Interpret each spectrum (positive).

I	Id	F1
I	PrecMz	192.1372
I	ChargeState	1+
Mz 105.069 Int 18 <C8H9+ (C4H9NO lost)>
Mz 123.964 Int 2
Mz 128.018 Int 2
Mz 133.064 Int 66 <C9H9O+ (C3H9N lost)>
Mz 192.137 Int 100 <C12H18NO+ (precursor)>
Call: The ion is C12H18NO+. tR 0.7 min.
Possible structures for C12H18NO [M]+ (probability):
  trimethyl-[2-(4-methylphenyl)-2-oxoethyl]azanium, Cc1ccc(C(=O)C[N+](C)(C)C)cc1, p=39%
  other, p=61%

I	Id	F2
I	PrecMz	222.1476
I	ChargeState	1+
Mz 91.054 Int 10 <C7H7+>
Mz 117.069 Int 6 <C9H9+>
Mz 119.048 Int 6 <C8H7O+>
Mz 119.085 Int 7 <C9H11+>
Mz 133.064 Int 7 <C9H9O+ (C4H11NO lost)>
Mz 139.923 Int 5
Mz 145.064 Int 23 <C10H9O+ (C3H11NO lost)>
Mz 163.038 Int 30
Mz 163.074 Int 100 <C10H11O2+ (C3H9N lost)>
Mz 222.147 Int 96 <C13H20NO2+ (precursor)>
Call: The ion is C13H20NO2+. tR 0.7 min.

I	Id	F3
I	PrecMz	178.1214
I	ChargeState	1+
Mz 88.021 Int 2
Mz 91.054 Int 13 <C7H7+ (C4H9NO lost)>
Mz 113.963 Int 3
Mz 119.048 Int 42 <C8H7O+ (C3H9N lost)>
Mz 129.952 Int 3
Mz 131.973 Int 2
Mz 146.960 Int 2
Mz 147.961 Int 3
Mz 153.955 Int 2
Mz 178.121 Int 100 <C11H16NO+ (precursor)>
Call: The ion is C11H16NO+. tR 1.1 min.
Possible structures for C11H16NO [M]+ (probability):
  trimethyl(phenacyl)azanium, C[N+](C)(C)CC(=O)c1ccccc1, p=51%
  other, p=49%

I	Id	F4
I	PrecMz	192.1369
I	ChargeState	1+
Mz 100.024 Int 1
Mz 105.069 Int 17 <C8H9+ (C4H9NO lost)>
Mz 123.964 Int 5
Mz 128.018 Int 4
Mz 133.064 Int 64 <C9H9O+ (C3H9N lost)>
Mz 140.981 Int 1
Mz 146.029 Int 1
Mz 146.978 Int 1
Mz 168.939 Int 2
Mz 192.137 Int 100 <C12H18NO+ (precursor)>
Call: The ion is C12H18NO+. tR 1.2 min.
Possible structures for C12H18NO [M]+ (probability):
  trimethyl-[2-(4-methylphenyl)-2-oxoethyl]azanium, Cc1ccc(C(=O)C[N+](C)(C)C)cc1, p=39%
  other, p=61%

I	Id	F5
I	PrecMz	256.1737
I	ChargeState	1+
Mz 87.044 Int 1 <C4H7O2+>
Mz 89.059 Int 100 <C4H9O2+>
Mz 107.070 Int 3
Mz 133.085 Int 70 <C6H13O3+>
Mz 151.096 Int 6
Mz 177.111 Int 11 <C8H17O4+ (C2H9NO2 lost)>
Mz 195.121 Int 5
Mz 232.927 Int 2
Mz 239.147 Int 77 <C10H23O6+ (NH3 lost)>
Mz 250.937 Int 1
Call: Formula C10H22O6, ion [M+NH4]+. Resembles pentaethylene glycol (OCCOCCOCCOCCOCCO) but not peak for peak; possibly an isomer. tR 2.1 min.

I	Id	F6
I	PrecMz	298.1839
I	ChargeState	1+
Mz 87.044 Int 19 <C4H7O2+>
Mz 89.059 Int 33 <C4H9O2+>
Mz 103.038 Int 58 <C4H7O3+>
Mz 121.085 Int 17 <C5H13O3+>
Mz 131.070 Int 25 <C6H11O3+>
Mz 133.085 Int 40 <C6H13O3+>
Mz 147.064 Int 11 <C6H11O4+>
Mz 207.121 Int 41 <C9H19O5+ (C3H9NO2 lost)>
Mz 235.116 Int 35 <C10H19O6+ (C2H9NO lost)>
Mz 253.127 Int 100 <C10H21O7+ (C2H7N lost)>
Call: Likely formula C12H24O7 ([M+NH4]+, ion C12H28NO7+). Likely class: Carboxylic acids and derivatives. tR 2.1 min.
Possible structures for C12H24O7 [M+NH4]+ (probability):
  CCOC(=O)COCCOCCOCCOCCO, p=48%
  other, p=52%

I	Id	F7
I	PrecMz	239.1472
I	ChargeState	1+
Mz 87.044 Int 1
Mz 89.059 Int 100 <C4H9O2+>
Mz 107.070 Int 3
Mz 130.085 Int 1
Mz 133.085 Int 44 <C6H13O3+>
Mz 151.095 Int 4
Mz 177.111 Int 4 <C8H17O4+ (C2H6O2 lost)>
Mz 195.121 Int 3
Mz 239.147 Int 10 <C10H23O6+ (precursor)>
Call: The ion is C10H23O6+. Likely class: Organooxygen compounds. May be an in-source fragment. tR 2.2 min.

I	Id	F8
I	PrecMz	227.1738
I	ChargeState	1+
Mz 84.959 Int 3
Mz 96.080 Int 20 <C6H10N+>
Mz 97.064 Int 1 <C6H9O+>
Mz 113.107 Int 3 <C6H13N2+>
Mz 114.091 Int 13 <C6H12NO+>
Mz 163.001 Int 3
Mz 185.927 Int 1
Mz 203.938 Int 2
Mz 209.164 Int 24 <C12H21N2O+ (H2O lost)>
Mz 227.174 Int 100 <C12H23N2O2+ (precursor)>
Call: The ion is C12H23N2O2+. tR 2.2 min.

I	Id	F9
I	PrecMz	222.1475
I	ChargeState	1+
Mz 91.054 Int 3
Mz 99.043 Int 2
Mz 117.069 Int 4
Mz 119.085 Int 11 <C9H11+>
Mz 139.962 Int 2
Mz 145.064 Int 14 <C10H9O+ (C3H11NO lost)>
Mz 163.074 Int 100 <C10H11O2+ (C3H9N lost)>
Mz 173.005 Int 4
Mz 199.056 Int 4
Mz 222.147 Int 72 <C13H20NO2+ (precursor)>
Call: The ion is C13H20NO2+. tR 2.4 min.

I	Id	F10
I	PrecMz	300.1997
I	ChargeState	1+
Mz 87.044 Int 2
Mz 89.059 Int 100 <C4H9O2+ (piece *CCOCCO)>
Mz 107.070 Int 3
Mz 133.085 Int 58 <C6H13O3+ (piece *CCOCCOCCO)>
Mz 151.096 Int 1
Mz 177.111 Int 17
Mz 195.121 Int 4
Mz 221.137 Int 1
Mz 239.147 Int 4
Mz 283.173 Int 46 <C12H27O7+ (NH3 lost)>
Call: C12H26O7, seen as [M+NH4]+; assigned to Hexaethylene glycol, OCCOCCOCCOCCOCCOCCO. Likely class: Organooxygen compounds. tR 2.6 min.
Possible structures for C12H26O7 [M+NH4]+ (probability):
  Hexaethylene glycol, OCCOCCOCCOCCOCCOCCO, p=95%
  other, p=5%

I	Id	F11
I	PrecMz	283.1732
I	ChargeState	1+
Mz 87.044 Int 2 <C4H7O2+>
Mz 89.059 Int 100 <C4H9O2+ (piece *CCOCCO)>
Mz 107.070 Int 3
Mz 130.085 Int 1
Mz 133.085 Int 47 <C6H13O3+ (piece *CCOCCOCCO)>
Mz 151.096 Int 1 <C6H15O4+ (piece *OCCOCCOCCO)>
Mz 177.111 Int 9 <C8H17O4+ (piece *CCOCCOCCOCCO)>
Mz 195.121 Int 2 <C8H19O5+ (piece *OCCOCCOCCOCCO)>
Mz 239.147 Int 2 <C10H23O6+ (C2H4O lost)>
Mz 283.173 Int 11 <C12H27O7+ (precursor)>
Call: [M+H]+ of Hexaethylene glycol (C12H26O7); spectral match. OCCOCCOCCOCCOCCOCCO A positional isomer or stereoisomer could give the same spectrum. Compound class: Organooxygen compounds. tR 2.7 min.

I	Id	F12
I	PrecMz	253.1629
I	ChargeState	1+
Mz 81.070 Int 2
Mz 87.044 Int 2
Mz 89.059 Int 80 <C4H9O2+>
Mz 99.986 Int 1
Mz 103.075 Int 100 <C5H11O2+>
Mz 133.085 Int 38 <C6H13O3+>
Mz 147.101 Int 20 <C7H15O3+>
Mz 177.110 Int 4
Mz 209.137 Int 2
Mz 253.163 Int 13 <C11H25O6+ (precursor)>
Call: The ion is C11H25O6+. Likely class: Organooxygen compounds. tR 3.0 min.

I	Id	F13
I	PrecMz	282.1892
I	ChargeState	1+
Mz 87.044 Int 100 <C4H7O2+>
Mz 122.126 Int 5
Mz 139.014 Int 5
Mz 158.047 Int 5
Mz 185.024 Int 5
Mz 235.961 Int 5
Mz 237.132 Int 18 <C10H21O6+ (C2H7N lost)>
Mz 241.037 Int 10
Mz 259.047 Int 12
Mz 282.188 Int 6 <C12H28NO6+ (precursor)>
Call: Likely formula C12H24O6 ([M+NH4]+, ion C12H28NO6+). Likely class: Carboxylic acids and derivatives. tR 3.1 min.
Possible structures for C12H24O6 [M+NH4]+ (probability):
  2-[2-[2-(2-ethoxyethoxy)ethoxy]ethoxy]ethyl acetate, CCOCCOCCOCCOCCOC(C)=O (in silico), p=23%
  other, p=77%

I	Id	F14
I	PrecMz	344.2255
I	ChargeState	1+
Mz 87.044 Int 3
Mz 89.059 Int 100 <C4H9O2+ (piece *CCOCCO)>
Mz 107.070 Int 2
Mz 131.069 Int 1
Mz 133.085 Int 71 <C6H13O3+ (piece *CCOCCOCCO)>
Mz 177.111 Int 18 <C8H17O4+ (piece *CCOCCOCCOCCO)>
Mz 221.137 Int 3
Mz 239.147 Int 3
Mz 283.173 Int 4
Mz 327.199 Int 40 <C14H31O8+ (NH3 lost)>
Call: C14H30O8, seen as [M+NH4]+; assigned to heptaethylene glycol, OCCOCCOCCOCCOCCOCCOCCO. Likely class: Organooxygen compounds. tR 3.1 min.
Possible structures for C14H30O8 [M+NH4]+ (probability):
  heptaethylene glycol, OCCOCCOCCOCCOCCOCCOCCO, p=96%
  other, p=4%

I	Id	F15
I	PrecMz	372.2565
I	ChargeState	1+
Mz 87.044 Int 3
Mz 89.059 Int 100 <C4H9O2+>
Mz 107.070 Int 2
Mz 133.085 Int 96 <C6H13O3+>
Mz 177.111 Int 28 <C8H17O4+>
Mz 221.137 Int 5
Mz 239.147 Int 7 <C10H23O6+>
Mz 283.173 Int 7 <C12H27O7+ (C4H11NO lost)>
Mz 327.199 Int 90 <C14H31O8+ (C2H7N lost)>
Mz 372.257 Int 14 <C16H38NO8+ (precursor)>
Call: Likely formula C16H34O8 ([M+NH4]+, ion C16H38NO8+). Likely class: Organooxygen compounds. tR 3.1 min.
Possible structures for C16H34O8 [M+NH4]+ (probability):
  CCOCCOCCOCCOCCOCCOCCOCCO, p=20%
  other, p=80%

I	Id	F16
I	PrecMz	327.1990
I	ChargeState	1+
Mz 87.044 Int 3
Mz 89.059 Int 100 <C4H9O2+>
Mz 107.069 Int 3
Mz 133.085 Int 59 <C6H13O3+>
Mz 177.111 Int 12 <C8H17O4+>
Mz 221.137 Int 1
Mz 239.147 Int 2
Mz 283.173 Int 2
Mz 327.199 Int 9 <C14H31O8+ (precursor)>
Call: The ion is C14H31O8+. Likely class: Organooxygen compounds. tR 3.1 min.

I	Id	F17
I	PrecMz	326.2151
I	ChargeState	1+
Mz 89.059 Int 20 <C4H9O2+>
Mz 133.085 Int 13 <C6H13O3+>
Mz 140.094 Int 5
Mz 185.910 Int 5
Mz 195.121 Int 100 <C8H19O5+>
Mz 250.759 Int 5
Mz 281.158 Int 5 <C12H25O7+ (C2H7N lost)>
Mz 326.215 Int 46 <C14H32NO7+ (precursor)>
Call: The ion is C14H32NO7+. Another ion of the same compound would help confirm this. tR 3.1 min.

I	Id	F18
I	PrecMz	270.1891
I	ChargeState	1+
Mz 89.059 Int 56 <C4H9O2+>
Mz 103.038 Int 5 <C4H7O3+>
Mz 103.075 Int 100 <C5H11O2+ (piece *CCOCCOC)>
Mz 133.085 Int 45 <C6H13O3+>
Mz 147.101 Int 24 <C7H15O3+ (piece *CCOCCOCCOC)>
Mz 165.112 Int 2
Mz 177.111 Int 10 <C8H17O4+ (C3H11NO2 lost)>
Mz 186.214 Int 2
Mz 209.138 Int 4
Mz 253.163 Int 78 <C11H25O6+ (NH3 lost)>
Call: C11H24O6, seen as [M+NH4]+; assigned to 2,5,8,11,14-Pentaoxahexadecan-16-ol, COCCOCCOCCOCCOCCO. Likely class: Organooxygen compounds. tR 3.1 min.
Possible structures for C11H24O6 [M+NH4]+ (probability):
  2,5,8,11,14-Pentaoxahexadecan-16-ol, COCCOCCOCCOCCOCCO, p=95%
  other, p=5%

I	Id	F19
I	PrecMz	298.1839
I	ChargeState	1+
Mz 87.044 Int 24 <C4H7O2+>
Mz 89.059 Int 42 <C4H9O2+>
Mz 103.075 Int 3
Mz 107.069 Int 5 <C4H11O3+>
Mz 131.069 Int 2
Mz 133.085 Int 26 <C6H13O3+>
Mz 151.095 Int 4
Mz 177.111 Int 6 <C8H17O4+>
Mz 195.121 Int 100 <C8H19O5+>
Mz 253.163 Int 5 <C11H25O6+ (CH3NO lost)>
Call: Likely formula C12H24O7 ([M+NH4]+, ion C12H28NO7+). tR 3.1 min.
Possible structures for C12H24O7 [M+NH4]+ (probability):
  O=CCOCCOCCOCCOCCOCCO, p=40%
  COC(=O)CCOCCOCCOCCOCCO, p=4%
  CC(C)(OCCOCCOCCOCCO)C(=O)O (in silico), p=3%
  other, p=53%

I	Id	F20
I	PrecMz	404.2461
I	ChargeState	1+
Mz 87.044 Int 100 <C4H7O2+>
Mz 89.059 Int 18 <C4H9O2+>
Mz 95.049 Int 3
Mz 113.059 Int 13 <C6H9O2+>
Mz 131.069 Int 17 <C6H11O3+>
Mz 133.085 Int 12 <C6H13O3+>
Mz 157.085 Int 3
Mz 175.095 Int 12 <C8H15O4+>
Mz 219.121 Int 3
Mz 351.199 Int 6 <C16H31O8+ (2 H2O + NH3 lost)>
Call: The ion is C16H38NO10+. Another ion of the same compound would help confirm this. tR 3.1 min.

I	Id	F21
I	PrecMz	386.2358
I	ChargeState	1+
Mz 87.044 Int 52 <C4H7O2+>
Mz 89.059 Int 59 <C4H9O2+>
Mz 103.038 Int 100 <C4H7O3+>
Mz 131.070 Int 16 <C6H11O3+>
Mz 133.085 Int 64 <C6H13O3+>
Mz 147.064 Int 16 <C6H11O4+>
Mz 175.096 Int 18 <C8H15O4+>
Mz 235.116 Int 14
Mz 341.179 Int 81 <C14H29O9+ (C2H7N lost)>
Mz 386.235 Int 26 <C16H36NO9+ (precursor)>
Call: Likely formula C16H32O9 ([M+NH4]+, ion C16H36NO9+). tR 3.2 min.
Possible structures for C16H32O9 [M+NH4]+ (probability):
  CCOC(=O)COCCOCCOCCOCCOCCOCCO, p=14%
  other, p=86%

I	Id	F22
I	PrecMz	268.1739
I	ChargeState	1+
Mz 87.044 Int 100 <C4H7O2+>
Mz 89.059 Int 27 <C4H9O2+>
Mz 131.069 Int 38 <C6H11O3+>
Mz 133.085 Int 12 <C6H13O3+>
Mz 175.095 Int 10 <C8H15O4+ (C3H11NO2 lost)>
Mz 177.111 Int 7 <C8H17O4+ (C3H9NO2 lost)>
Mz 219.121 Int 19 <C10H19O5+ (CH7NO lost)>
Mz 223.153 Int 5 <C10H23O5+ (CH3NO lost)>
Mz 237.132 Int 6 <C10H21O6+ (CH5N lost)>
Mz 268.174 Int 9 <C11H26NO6+ (precursor)>
Call: Likely formula C11H22O6 ([M+NH4]+, ion C11H26NO6+). tR 3.3 min.
Possible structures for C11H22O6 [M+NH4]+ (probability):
  methyl 3-[2-[2-(2-methoxyethoxy)ethoxy]ethoxy]propanoate, COCCOCCOCCOCCC(=O)OC, p=12%
  other, p=88%

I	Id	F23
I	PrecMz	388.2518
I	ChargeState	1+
Mz 87.044 Int 5 <C4H7O2+>
Mz 89.059 Int 100 <C4H9O2+ (piece *CCOCCO)>
Mz 107.070 Int 2
Mz 131.069 Int 2
Mz 133.085 Int 65 <C6H13O3+ (piece *CCOCCOCCO)>
Mz 177.111 Int 19 <C8H17O4+ (piece *CCOCCOCCOCCO)>
Mz 221.137 Int 2
Mz 283.173 Int 3
Mz 327.199 Int 3
Mz 371.225 Int 26 <C16H35O9+ (NH3 lost)>
Call: C16H34O9, seen as [M+NH4]+; assigned to Octaethylene glycol, OCCOCCOCCOCCOCCOCCOCCOCCO. Likely class: Organooxygen compounds. tR 3.3 min.
Possible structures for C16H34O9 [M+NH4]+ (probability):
  Octaethylene glycol, OCCOCCOCCOCCOCCOCCOCCOCCO, p=91%
  other, p=9%

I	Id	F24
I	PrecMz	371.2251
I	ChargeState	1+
Mz 87.044 Int 4 <C4H7O2+>
Mz 89.059 Int 100 <C4H9O2+>
Mz 107.070 Int 2
Mz 131.069 Int 1
Mz 133.085 Int 59 <C6H13O3+>
Mz 177.111 Int 13 <C8H17O4+>
Mz 239.148 Int 1
Mz 283.174 Int 2
Mz 327.201 Int 1
Mz 371.225 Int 5 <C16H35O9+ (precursor)>
Call: The ion is C16H35O9+. Likely class: Organooxygen compounds. tR 3.4 min.

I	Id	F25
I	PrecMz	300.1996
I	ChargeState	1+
Mz 87.044 Int 81 <C4H7O2+>
Mz 89.059 Int 100 <C4H9O2+>
Mz 103.075 Int 17 <C5H11O2+>
Mz 131.069 Int 70 <C6H11O3+>
Mz 133.085 Int 34 <C6H13O3+>
Mz 165.111 Int 11 <C7H17O4+>
Mz 175.095 Int 36
Mz 177.111 Int 27
Mz 251.147 Int 13 <C11H23O6+ (CH7NO lost)>
Mz 269.158 Int 25 <C11H25O7+ (CH5N lost)>
Call: Likely formula C12H26O7 ([M+NH4]+, ion C12H30NO7+). Likely class: Organooxygen compounds. tR 3.4 min.
Possible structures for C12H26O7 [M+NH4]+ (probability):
  COC(COCCOCCOCCOCCO)OC, p=27%
  other, p=73%

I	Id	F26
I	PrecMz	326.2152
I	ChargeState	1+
Mz 75.999 Int 4
Mz 87.044 Int 100 <C4H7O2+>
Mz 133.085 Int 4 <C6H13O3+>
Mz 175.095 Int 4
Mz 185.164 Int 4
Mz 244.126 Int 4
Mz 281.157 Int 12 <C12H25O7+ (C2H7N lost)>
Mz 326.216 Int 15 <C14H32NO7+ (precursor)>
Call: Likely formula C14H28O7 ([M+NH4]+, ion C14H32NO7+). tR 3.5 min.
Possible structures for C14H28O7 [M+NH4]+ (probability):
  CCOCCOCCOCCOCCOCCOC(C)=O, p=25%
  other, p=75%

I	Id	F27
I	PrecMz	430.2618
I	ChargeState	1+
Mz 87.044 Int 41 <C4H7O2+>
Mz 89.059 Int 70 <C4H9O2+>
Mz 103.038 Int 100 <C4H7O3+>
Mz 131.070 Int 16 <C6H11O3+>
Mz 133.085 Int 71 <C6H13O3+>
Mz 147.064 Int 18 <C6H11O4+>
Mz 175.095 Int 12 <C8H15O4+>
Mz 177.111 Int 22 <C8H17O4+>
Mz 385.205 Int 50 <C16H33O10+ (C2H7N lost)>
Mz 430.263 Int 24 <C18H40NO10+ (precursor)>
Call: Likely formula C18H36O10 ([M+NH4]+, ion C18H40NO10+). tR 3.5 min.
Possible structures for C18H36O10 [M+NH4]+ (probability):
  CCOC(=O)COCCOCCOCCOCCOCCOCCOCCO, p=35%
  COC(=O)CCOCCOCCOCCOCCOCCOCCOCCO, p=13%
  other, p=52%

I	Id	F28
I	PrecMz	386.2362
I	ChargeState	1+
Mz 87.044 Int 100 <C4H7O2+>
Mz 89.059 Int 7 <C4H9O2+>
Mz 131.069 Int 17 <C6H11O3+>
Mz 133.085 Int 3
Mz 175.095 Int 21 <C8H15O4+>
Mz 219.121 Int 7
Mz 245.138 Int 5
Mz 263.148 Int 6
Mz 280.173 Int 4
Mz 386.236 Int 7 <C16H36NO9+ (precursor)>
Call: Likely formula C16H32O9 ([M+NH4]+, ion C16H36NO9+). tR 3.6 min.
Possible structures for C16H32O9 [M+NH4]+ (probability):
  CC(=O)OCCOCCOCCOCCOCCOCCOCCO (in silico), p=7%
  COC(=O)CCOCCOCCOCCOCCOCCOCCO, p=3%
  other, p=90%

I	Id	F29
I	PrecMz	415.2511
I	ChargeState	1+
Mz 87.044 Int 5 <C4H7O2+>
Mz 89.059 Int 100 <C4H9O2+>
Mz 107.070 Int 2 <C4H11O3+>
Mz 130.085 Int 1
Mz 131.069 Int 2 <C6H11O3+>
Mz 133.085 Int 57 <C6H13O3+>
Mz 177.111 Int 13 <C8H17O4+>
Mz 221.137 Int 1 <C10H21O5+>
Mz 415.250 Int 3 <C18H39O10+ (precursor)>
Call: C18H38O10, [M+H]+: Nonaethylene glycol or an isomer (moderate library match). OCCOCCOCCOCCOCCOCCOCCOCCOCCO. Compound class: Organic oxygen compounds / Organooxygen compounds. tR 3.6 min.

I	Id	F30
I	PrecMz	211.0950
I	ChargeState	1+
Mz 95.049 Int 4
Mz 105.069 Int 7 <C8H9+>
Mz 133.064 Int 22 <C9H9O+ (C2H6O3 lost)>
Mz 137.059 Int 100 <C8H9O2+ (C3H6O2 lost)>
Mz 147.079 Int 4
Mz 149.059 Int 6 <C9H9O2+ (C2H6O2 lost)>
Mz 163.075 Int 15 <C10H11O2+ (CH4O2 lost)>
Mz 165.090 Int 5 <C10H13O2+ (CH2O2 lost)>
Mz 193.084 Int 4 <C11H13O3+ (H2O lost)>
Mz 211.095 Int 52 <C11H15O4+ (precursor)>
Call: Likely formula C11H14O4 ([M+H]+, ion C11H15O4+). tR 3.7 min.
Possible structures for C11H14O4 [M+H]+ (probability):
  1-[4-(2,3-dihydroxypropoxy)phenyl]ethanone, CC(=O)c1ccc(OCC(O)CO)cc1, p=35%
  other, p=65%

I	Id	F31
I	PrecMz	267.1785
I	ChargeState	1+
Mz 89.059 Int 100 <C4H9O2+>
Mz 98.984 Int 19
Mz 117.090 Int 81 <C6H13O2+>
Mz 133.085 Int 38 <C6H13O3+>
Mz 192.911 Int 15
Mz 202.895 Int 13
Mz 210.920 Int 13
Mz 220.905 Int 87
Mz 238.916 Int 12
Mz 243.922 Int 14
Call: Likely formula C12H26O6 ([M+H]+, ion C12H27O6+). Likely class: Organooxygen compounds. tR 3.7 min.
Possible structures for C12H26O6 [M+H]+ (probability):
  3,6,9,12,15-Pentaoxaheptadecan-1-ol, CCOCCOCCOCCOCCOCCO, p=44%
  other, p=56%

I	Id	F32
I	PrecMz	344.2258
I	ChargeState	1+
Mz 87.044 Int 100 <C4H7O2+>
Mz 89.059 Int 74 <C4H9O2+>
Mz 103.075 Int 17 <C5H11O2+>
Mz 131.069 Int 35 <C6H11O3+>
Mz 133.085 Int 57 <C6H13O3+>
Mz 175.095 Int 28 <C8H15O4+>
Mz 177.111 Int 11 <C8H17O4+>
Mz 207.121 Int 11
Mz 295.173 Int 11 <C13H27O7+ (CH7NO lost)>
Mz 313.184 Int 15 <C13H29O8+ (CH5N lost)>
Call: Likely formula C14H30O8 ([M+NH4]+, ion C14H34NO8+). Likely class: Organooxygen compounds. tR 3.7 min.
Possible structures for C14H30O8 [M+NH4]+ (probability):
  heptaethylene glycol, OCCOCCOCCOCCOCCOCCOCCO, p=18%
  COC(COCCOCCOCCOCCOCCO)OC (in silico), p=10%
  other, p=72%

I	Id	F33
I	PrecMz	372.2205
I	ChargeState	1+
Mz 87.044 Int 9 <C4H7O2+>
Mz 89.059 Int 100 <C4H9O2+>
Mz 131.070 Int 5 <C6H11O3+>
Mz 133.085 Int 76 <C6H13O3+>
Mz 177.111 Int 19 <C8H17O4+>
Mz 205.106 Int 4
Mz 239.147 Int 6 <C10H23O6+>
Mz 283.174 Int 5 <C12H27O7+ (C3H7NO2 lost)>
Mz 327.199 Int 40 <C14H31O8+ (CH3NO lost)>
Mz 355.193 Int 11 <C15H31O9+ (NH3 lost)>
Call: Likely formula C15H30O9 ([M+NH4]+, ion C15H34NO9+). Likely class: Carboxylic acids and derivatives. tR 3.8 min.
Possible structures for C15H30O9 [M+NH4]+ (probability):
  O=C(O)CCOCCOCCOCCOCCOCCOCCO, p=43%
  COC(=O)COCCOCCOCCOCCOCCOCCO, p=9%
  other, p=48%

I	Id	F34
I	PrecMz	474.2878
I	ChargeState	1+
Mz 87.044 Int 30 <C4H7O2+>
Mz 89.059 Int 66 <C4H9O2+>
Mz 103.038 Int 100 <C4H7O3+>
Mz 131.069 Int 13 <C6H11O3+>
Mz 133.085 Int 69 <C6H13O3+>
Mz 147.064 Int 18 <C6H11O4+>
Mz 177.111 Int 25 <C8H17O4+>
Mz 235.116 Int 11 <C10H19O6+>
Mz 429.230 Int 38 <C18H37O11+ (C2H7N lost)>
Mz 474.289 Int 26 <C20H44NO11+ (precursor)>
Call: Likely formula C20H40O11 ([M+NH4]+, ion C20H44NO11+). tR 3.8 min.
Possible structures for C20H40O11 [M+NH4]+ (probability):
  CCOC(=O)COCCOCCOCCOCCOCCOCCOCCOCCO (in silico), p=19%
  other, p=81%

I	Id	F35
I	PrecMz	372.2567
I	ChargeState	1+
Mz 87.043 Int 8 <C4H7O2+>
Mz 89.059 Int 100 <C4H9O2+>
Mz 133.085 Int 79 <C6H13O3+>
Mz 177.111 Int 22 <C8H17O4+>
Mz 205.106 Int 6
Mz 221.137 Int 4
Mz 239.148 Int 4 <C10H23O6+>
Mz 283.174 Int 4
Mz 327.199 Int 44 <C14H31O8+ (C2H7N lost)>
Mz 355.193 Int 11
Call: Likely formula C16H34O8 ([M+NH4]+, ion C16H38NO8+). Likely class: Organooxygen compounds. tR 3.8 min.
Possible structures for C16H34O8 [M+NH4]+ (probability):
  CCOCCOCCOCCOCCOCCOCCOCCO, p=20%
  other, p=80%

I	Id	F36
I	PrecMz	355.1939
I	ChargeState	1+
Mz 89.059 Int 100 <C4H9O2+>
Mz 115.864 Int 6
Mz 117.054 Int 13 <C5H9O3+>
Mz 133.085 Int 75 <C6H13O3+>
Mz 177.111 Int 14 <C8H17O4+>
Mz 247.718 Int 6
Mz 302.877 Int 7
Mz 308.898 Int 13
Mz 327.199 Int 7 <C14H31O8+ (CO lost)>
Call: The ion is C15H31O9+. Another ion of the same compound would help confirm this. tR 3.8 min.

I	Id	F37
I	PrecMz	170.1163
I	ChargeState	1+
Mz 79.054 Int 37 <C6H7+ (C3H9NO2 lost)>
Mz 83.085 Int 64 <C6H11+ (C3H5NO2 lost)>
Mz 97.101 Int 100 <C7H13+ (C2H3NO2 lost)>
Mz 107.085 Int 96 <C8H11+ (CH5NO2 lost)>
Mz 124.111 Int 52 <C8H14N+ (CH2O2 lost)>
Mz 125.095 Int 99 <C8H13O+ (CH3NO lost)>
Mz 135.079 Int 46 <C9H11O+ (H2O + NH3 lost)>
Mz 142.122 Int 35 <C8H16NO+ (CO lost)>
Mz 146.981 Int 20
Mz 170.116 Int 76 <C9H16NO2+ (precursor)>
Call: The ion is C9H16NO2+. tR 3.8 min.

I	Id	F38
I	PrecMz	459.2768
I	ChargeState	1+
Mz 87.044 Int 8 <C4H7O2+>
Mz 89.059 Int 100 <C4H9O2+>
Mz 107.070 Int 3
Mz 130.085 Int 1
Mz 131.069 Int 3
Mz 133.085 Int 61 <C6H13O3+>
Mz 175.095 Int 1
Mz 177.111 Int 14 <C8H17O4+>
Mz 221.137 Int 1
Mz 459.276 Int 2 <C20H43O11+ (precursor)>
Call: The ion is C20H43O11+. Likely class: Organooxygen compounds. tR 3.9 min.

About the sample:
Mass spectrometer: Q Exactive
Sample metadata: run type: blank
Title: IIN - MART2018 Sea Spray Aerosol
Keywords: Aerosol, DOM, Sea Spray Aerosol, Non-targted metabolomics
